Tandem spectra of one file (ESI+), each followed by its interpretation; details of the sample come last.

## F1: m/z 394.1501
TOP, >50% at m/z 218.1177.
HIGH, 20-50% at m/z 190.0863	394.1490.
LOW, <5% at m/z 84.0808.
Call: Composition C19H24NO8+; not identified further. tR 305 s.
Assigned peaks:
  m/z 394.1490 C19H24NO8+ (precursor)
  m/z 218.1177 C13H16NO2+ (loss of C6H8O6)
  m/z 190.0863 C11H12NO2+
  m/z 84.0808 C5H10N+

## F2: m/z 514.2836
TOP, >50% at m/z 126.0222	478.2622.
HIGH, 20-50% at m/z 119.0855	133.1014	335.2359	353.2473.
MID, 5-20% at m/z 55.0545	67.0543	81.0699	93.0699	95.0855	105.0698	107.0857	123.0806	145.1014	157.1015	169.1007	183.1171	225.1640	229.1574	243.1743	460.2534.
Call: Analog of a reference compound (CC(CCC(=O)NCCS(=O)(=O)O)C1CCC2C3C=CC4CC(=O)CCC4(C)C3CC(O)C12C); mass difference +18.0106, +H2O. Ion formula C26H44NO7S+. Reads as water added: a hydrated form, or a less dehydrated ion of the same compound. The formula is firmer than the structure. tR 315 s.
Assigned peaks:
  m/z 478.2622 C26H40NO5S+ (loss of 2 H2O)
  m/z 460.2534 C26H38NO4S+ (loss of 3 H2O)
  m/z 353.2473 C24H33O2+ (loss of C2H11NO5S)
  m/z 335.2359 C24H31O+ (loss of C2H13NO6S)
  m/z 243.1743 C17H23O+
  m/z 225.1640 C17H21+
  m/z 183.1171 C14H15+
  m/z 169.1007 C13H13+
  m/z 157.1015 C12H13+
  m/z 145.1014 C11H13+
  m/z 133.1014 C10H13+
  m/z 126.0222 C2H8NO3S+
  m/z 123.0806 C8H11O+
  m/z 119.0855 C9H11+
  m/z 107.0857 C8H11+
  m/z 105.0698 C8H9+
  m/z 95.0855 C7H11+
  m/z 93.0699 C7H9+
  m/z 81.0699 C6H9+

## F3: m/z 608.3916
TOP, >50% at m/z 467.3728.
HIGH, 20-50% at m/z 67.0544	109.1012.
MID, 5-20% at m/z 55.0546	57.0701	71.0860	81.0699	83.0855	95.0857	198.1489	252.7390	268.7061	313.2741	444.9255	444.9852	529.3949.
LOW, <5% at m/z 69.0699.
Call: Composition C30H59NO9P+; not identified further. Class: Glycerophospholipids. tR 494 s.
Assigned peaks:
  m/z 467.3728 C28H51O5+ (loss of C2H8NO4P)
  m/z 313.2741 C19H37O3+
  m/z 198.1489 C11H20NO2+
  m/z 109.1012 C8H13+
  m/z 95.0857 C7H11+
  m/z 83.0855 C6H11+
  m/z 81.0699 C6H9+
  m/z 71.0860 C5H11+
  m/z 69.0699 C5H9+
  m/z 67.0544 C5H7+
  m/z 57.0701 C4H9+
  m/z 55.0546 C4H7+

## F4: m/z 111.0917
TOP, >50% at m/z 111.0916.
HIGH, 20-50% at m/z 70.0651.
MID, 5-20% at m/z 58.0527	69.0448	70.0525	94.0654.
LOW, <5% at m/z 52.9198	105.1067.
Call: Composition C6H11N2+; not identified further. tR 590 s.
Assigned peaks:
  m/z 111.0916 C6H11N2+ (precursor)
  m/z 94.0654 C6H8N+ (loss of NH3)
  m/z 70.0651 C4H8N+ (loss of C2H3N)
  m/z 69.0448 C3H5N2+ (loss of C3H6)

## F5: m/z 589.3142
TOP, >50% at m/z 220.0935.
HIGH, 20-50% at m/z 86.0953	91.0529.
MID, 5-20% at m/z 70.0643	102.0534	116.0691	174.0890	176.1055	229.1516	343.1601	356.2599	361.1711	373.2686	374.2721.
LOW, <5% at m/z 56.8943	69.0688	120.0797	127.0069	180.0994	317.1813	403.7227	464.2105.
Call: No confident match or formula. tR 349 s.

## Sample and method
Sample origin: Mus musculus
Acquired on: Q Exactive
Study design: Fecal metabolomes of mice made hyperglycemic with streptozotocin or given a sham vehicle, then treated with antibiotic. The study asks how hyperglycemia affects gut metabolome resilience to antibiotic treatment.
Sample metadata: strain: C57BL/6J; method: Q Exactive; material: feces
Data set: Hyperglycemic Gut Antibiotic Resilience
